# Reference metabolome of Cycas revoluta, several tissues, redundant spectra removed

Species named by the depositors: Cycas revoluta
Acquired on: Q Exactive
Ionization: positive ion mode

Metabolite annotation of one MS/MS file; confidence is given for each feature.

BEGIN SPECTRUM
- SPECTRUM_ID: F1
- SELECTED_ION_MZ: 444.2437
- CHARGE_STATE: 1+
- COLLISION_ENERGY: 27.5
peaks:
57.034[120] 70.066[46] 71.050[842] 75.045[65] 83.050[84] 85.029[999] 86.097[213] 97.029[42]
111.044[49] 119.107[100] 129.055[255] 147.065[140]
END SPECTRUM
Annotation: The ion is C18H38NO11+. Class: Organooxygen compounds.
Peak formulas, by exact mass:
57.034 = C3H5O+
71.050 = C4H7O+
75.045 = C3H7O2+
83.050 = C5H7O+
85.029 = C4H5O2+
97.029 = C5H5O2+
111.044 = C6H7O2+
119.107 = C6H15O2+
129.055 = C6H9O3+
147.065 = C6H11O4+

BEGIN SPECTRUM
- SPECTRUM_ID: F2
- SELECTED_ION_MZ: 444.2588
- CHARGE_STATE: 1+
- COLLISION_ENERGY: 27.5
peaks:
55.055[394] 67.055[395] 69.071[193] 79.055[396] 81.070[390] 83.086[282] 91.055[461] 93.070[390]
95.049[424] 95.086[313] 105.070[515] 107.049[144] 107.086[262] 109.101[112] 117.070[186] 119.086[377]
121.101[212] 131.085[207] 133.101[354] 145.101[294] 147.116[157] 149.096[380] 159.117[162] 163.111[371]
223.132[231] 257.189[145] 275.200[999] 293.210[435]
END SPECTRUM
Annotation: Likely formula C22H34O8 ([M+NH4]+, ion C22H38NO8+).
Peak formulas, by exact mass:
55.055 = C4H7+
67.055 = C5H7+
69.071 = C5H9+
79.055 = C6H7+
81.070 = C6H9+
83.086 = C6H11+
91.055 = C7H7+
93.070 = C7H9+
95.049 = C6H7O+
95.086 = C7H11+
105.070 = C8H9+
107.049 = C7H7O+
107.086 = C8H11+
109.101 = C8H13+
117.070 = C9H9+
119.086 = C9H11+
121.101 = C9H13+
131.085 = C10H11+
133.101 = C10H13+
145.101 = C11H13+
147.116 = C11H15+
149.096 = C10H13O+
159.117 = C12H15+
163.111 = C11H15O+
223.132 = C13H19O3+
275.200 = C18H27O2+
293.210 = C18H29O3+

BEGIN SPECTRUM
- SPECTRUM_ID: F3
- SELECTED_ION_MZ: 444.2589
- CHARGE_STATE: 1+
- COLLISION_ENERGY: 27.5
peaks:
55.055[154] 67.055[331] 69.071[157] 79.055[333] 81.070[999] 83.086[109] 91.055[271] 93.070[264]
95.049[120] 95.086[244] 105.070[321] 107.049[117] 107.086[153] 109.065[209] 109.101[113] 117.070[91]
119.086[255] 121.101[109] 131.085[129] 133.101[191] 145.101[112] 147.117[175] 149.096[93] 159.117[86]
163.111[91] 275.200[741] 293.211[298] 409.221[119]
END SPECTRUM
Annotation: Likely formula C22H34O8 ([M+NH4]+, ion C22H38NO8+).
Peak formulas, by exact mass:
55.055 = C4H7+
67.055 = C5H7+
69.071 = C5H9+
79.055 = C6H7+
81.070 = C6H9+
83.086 = C6H11+
91.055 = C7H7+
93.070 = C7H9+
95.049 = C6H7O+
95.086 = C7H11+
105.070 = C8H9+
107.049 = C7H7O+
107.086 = C8H11+
109.065 = C7H9O+
109.101 = C8H13+
117.070 = C9H9+
119.086 = C9H11+
121.101 = C9H13+
131.085 = C10H11+
133.101 = C10H13+
145.101 = C11H13+
147.117 = C11H15+
149.096 = C10H13O+
159.117 = C12H15+
163.111 = C11H15O+
275.200 = C18H27O2+
293.211 = C18H29O3+
409.221 = C22H33O7+ (loss of H2O + NH3)

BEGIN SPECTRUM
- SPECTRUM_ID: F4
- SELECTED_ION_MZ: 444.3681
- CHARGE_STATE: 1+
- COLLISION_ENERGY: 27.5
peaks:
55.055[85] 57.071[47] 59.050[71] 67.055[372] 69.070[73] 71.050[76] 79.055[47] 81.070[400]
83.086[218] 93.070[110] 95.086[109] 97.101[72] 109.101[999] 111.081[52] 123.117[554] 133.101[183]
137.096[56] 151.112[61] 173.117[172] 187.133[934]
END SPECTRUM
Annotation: Tentative composition C25H50NO5+.
Peak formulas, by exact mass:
55.055 = C4H7+
57.071 = C4H9+
59.050 = C3H7O+
67.055 = C5H7+
69.070 = C5H9+
71.050 = C4H7O+
79.055 = C6H7+
81.070 = C6H9+
83.086 = C6H11+
93.070 = C7H9+
95.086 = C7H11+
97.101 = C7H13+
109.101 = C8H13+
111.081 = C7H11O+
123.117 = C9H15+
133.101 = C10H13+
137.096 = C9H13O+
151.112 = C10H15O+
173.117 = C9H17O3+
187.133 = C10H19O3+

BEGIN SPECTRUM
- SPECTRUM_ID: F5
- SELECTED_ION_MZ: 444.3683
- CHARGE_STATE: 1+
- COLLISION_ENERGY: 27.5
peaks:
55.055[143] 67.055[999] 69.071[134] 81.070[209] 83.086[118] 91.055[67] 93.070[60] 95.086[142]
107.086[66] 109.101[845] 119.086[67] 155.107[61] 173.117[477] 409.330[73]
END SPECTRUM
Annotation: Tentative composition C25H50NO5+.
Peak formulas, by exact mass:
55.055 = C4H7+
67.055 = C5H7+
69.071 = C5H9+
81.070 = C6H9+
83.086 = C6H11+
91.055 = C7H7+
93.070 = C7H9+
95.086 = C7H11+
107.086 = C8H11+
109.101 = C8H13+
119.086 = C9H11+
155.107 = C9H15O2+
173.117 = C9H17O3+
409.330 = C25H45O4+ (loss of H2O + NH3)

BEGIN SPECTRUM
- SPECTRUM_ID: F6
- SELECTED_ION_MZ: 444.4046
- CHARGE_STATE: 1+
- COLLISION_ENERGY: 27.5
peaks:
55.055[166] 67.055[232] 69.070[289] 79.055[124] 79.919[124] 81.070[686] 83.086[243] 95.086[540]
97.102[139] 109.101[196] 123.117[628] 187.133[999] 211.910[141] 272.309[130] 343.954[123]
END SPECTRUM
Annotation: Tentative composition C26H54NO4+.
Peak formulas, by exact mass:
55.055 = C4H7+
67.055 = C5H7+
69.070 = C5H9+
79.055 = C6H7+
81.070 = C6H9+
83.086 = C6H11+
95.086 = C7H11+
97.102 = C7H13+
109.101 = C8H13+
123.117 = C9H15+
187.133 = C10H19O3+

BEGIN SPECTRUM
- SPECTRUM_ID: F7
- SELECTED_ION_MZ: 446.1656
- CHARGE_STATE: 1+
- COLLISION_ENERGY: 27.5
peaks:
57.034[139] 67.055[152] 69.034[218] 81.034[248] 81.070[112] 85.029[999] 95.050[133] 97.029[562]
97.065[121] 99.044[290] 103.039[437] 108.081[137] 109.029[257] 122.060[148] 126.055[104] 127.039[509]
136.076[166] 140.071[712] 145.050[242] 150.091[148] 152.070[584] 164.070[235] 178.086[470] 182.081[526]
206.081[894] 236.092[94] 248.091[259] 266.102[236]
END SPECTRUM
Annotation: The ion is C19H28NO11+.
Peak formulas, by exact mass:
57.034 = C3H5O+
67.055 = C5H7+
69.034 = C4H5O+
81.034 = C5H5O+
81.070 = C6H9+
85.029 = C4H5O2+
95.050 = C6H7O+
97.029 = C5H5O2+
97.065 = C6H9O+
99.044 = C5H7O2+
103.039 = C4H7O3+
108.081 = C7H10N+
109.029 = C6H5O2+
122.060 = C7H8NO+
126.055 = C6H8NO2+
127.039 = C6H7O3+
136.076 = C8H10NO+
140.071 = C7H10NO2+
145.050 = C6H9O4+
150.091 = C9H12NO+
152.070 = C8H10NO2+
164.070 = C9H10NO2+
178.086 = C10H12NO2+
182.081 = C9H12NO3+
206.081 = C11H12NO3+
236.092 = C12H14NO4+
248.091 = C13H14NO4+
266.102 = C13H16NO5+

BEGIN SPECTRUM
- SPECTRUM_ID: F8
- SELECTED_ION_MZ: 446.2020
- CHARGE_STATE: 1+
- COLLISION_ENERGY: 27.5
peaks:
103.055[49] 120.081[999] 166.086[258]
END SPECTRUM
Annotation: Formula only (level 4): ion C20H32NO10+; adduct uncertain.
Peak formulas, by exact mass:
103.055 = C8H7+
166.086 = C9H12NO2+

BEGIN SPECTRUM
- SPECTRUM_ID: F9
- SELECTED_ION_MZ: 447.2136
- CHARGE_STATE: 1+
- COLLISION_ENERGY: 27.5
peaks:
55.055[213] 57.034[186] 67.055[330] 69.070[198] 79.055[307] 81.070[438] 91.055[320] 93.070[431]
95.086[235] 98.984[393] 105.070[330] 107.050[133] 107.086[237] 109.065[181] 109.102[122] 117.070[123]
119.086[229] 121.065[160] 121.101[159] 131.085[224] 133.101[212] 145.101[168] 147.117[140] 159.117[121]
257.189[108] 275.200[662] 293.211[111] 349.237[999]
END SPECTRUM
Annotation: C23H36KO6+ fits the precursor and fragments; [M+K]+ of C23H36O6. Structure not assigned.
Peak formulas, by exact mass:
55.055 = C4H7+
57.034 = C3H5O+
67.055 = C5H7+
69.070 = C5H9+
79.055 = C6H7+
81.070 = C6H9+
91.055 = C7H7+
93.070 = C7H9+
95.086 = C7H11+
98.984 = C2H4KO2+
105.070 = C8H9+
107.050 = C7H7O+
107.086 = C8H11+
109.065 = C7H9O+
109.102 = C8H13+
117.070 = C9H9+
119.086 = C9H11+
121.065 = C8H9O+
121.101 = C9H13+
131.085 = C10H11+
133.101 = C10H13+
145.101 = C11H13+
147.117 = C11H15+
159.117 = C12H15+
257.189 = C18H25O+
275.200 = C18H27O2+
293.211 = C18H29O3+
349.237 = C21H33O4+ (loss of C2H3KO2)

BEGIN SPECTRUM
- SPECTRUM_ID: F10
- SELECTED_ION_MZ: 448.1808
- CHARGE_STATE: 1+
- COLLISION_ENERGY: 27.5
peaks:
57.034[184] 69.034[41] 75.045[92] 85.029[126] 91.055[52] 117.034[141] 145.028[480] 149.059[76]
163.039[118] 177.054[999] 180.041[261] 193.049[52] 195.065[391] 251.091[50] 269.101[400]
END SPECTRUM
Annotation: Likely formula C19H26O11 ([M+NH4]+, ion C19H30NO11+).
Peak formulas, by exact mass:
57.034 = C3H5O+
69.034 = C4H5O+
75.045 = C3H7O2+
85.029 = C4H5O2+
91.055 = C7H7+
117.034 = C8H5O+
145.028 = C9H5O2+
149.059 = C9H9O2+
163.039 = C9H7O3+
177.054 = C10H9O3+
180.041 = C9H8O4+•
193.049 = C10H9O4+
195.065 = C10H11O4+
251.091 = C13H15O5+
269.101 = C13H17O6+

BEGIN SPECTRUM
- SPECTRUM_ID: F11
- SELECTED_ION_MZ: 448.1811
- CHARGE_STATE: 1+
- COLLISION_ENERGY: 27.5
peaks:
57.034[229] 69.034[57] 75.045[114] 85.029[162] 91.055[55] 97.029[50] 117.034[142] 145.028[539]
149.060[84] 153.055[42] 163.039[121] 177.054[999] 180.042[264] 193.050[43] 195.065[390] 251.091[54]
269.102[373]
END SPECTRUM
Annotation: Likely formula C19H26O11 ([M+NH4]+, ion C19H30NO11+).
Peak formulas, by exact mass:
57.034 = C3H5O+
69.034 = C4H5O+
75.045 = C3H7O2+
85.029 = C4H5O2+
91.055 = C7H7+
97.029 = C5H5O2+
117.034 = C8H5O+
145.028 = C9H5O2+
149.060 = C9H9O2+
153.055 = C8H9O3+
163.039 = C9H7O3+
177.054 = C10H9O3+
180.042 = C9H8O4+•
193.050 = C10H9O4+
195.065 = C10H11O4+
251.091 = C13H15O5+
269.102 = C13H17O6+

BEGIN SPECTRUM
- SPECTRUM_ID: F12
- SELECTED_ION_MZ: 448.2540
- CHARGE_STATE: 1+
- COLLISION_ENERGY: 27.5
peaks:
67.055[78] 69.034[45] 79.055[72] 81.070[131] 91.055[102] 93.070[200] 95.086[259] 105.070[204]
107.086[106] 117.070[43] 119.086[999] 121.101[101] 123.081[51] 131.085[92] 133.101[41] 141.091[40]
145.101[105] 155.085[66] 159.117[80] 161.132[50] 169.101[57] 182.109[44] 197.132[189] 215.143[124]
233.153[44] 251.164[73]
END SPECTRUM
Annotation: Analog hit: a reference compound | CC1=C(COC2OC(CO)C(O)C(O)C2O)C(C(CO)C(=O)O)CC1 | [M+NH4]+ | delta +68.0626 | +C5H8. Likely C21H34O9, observed as [M+NH4]+. The formula is firmer than the structure.
Peak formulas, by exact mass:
67.055 = C5H7+
79.055 = C6H7+
91.055 = C7H7+
93.070 = C7H9+
95.086 = C7H11+
105.070 = C8H9+
107.086 = C8H11+
117.070 = C9H9+
119.086 = C9H11+
121.101 = C9H13+
123.081 = C8H11O+
141.091 = C8H13O2+
159.117 = C12H15+
161.132 = C12H17+
215.143 = C15H19O+
233.153 = C15H21O2+
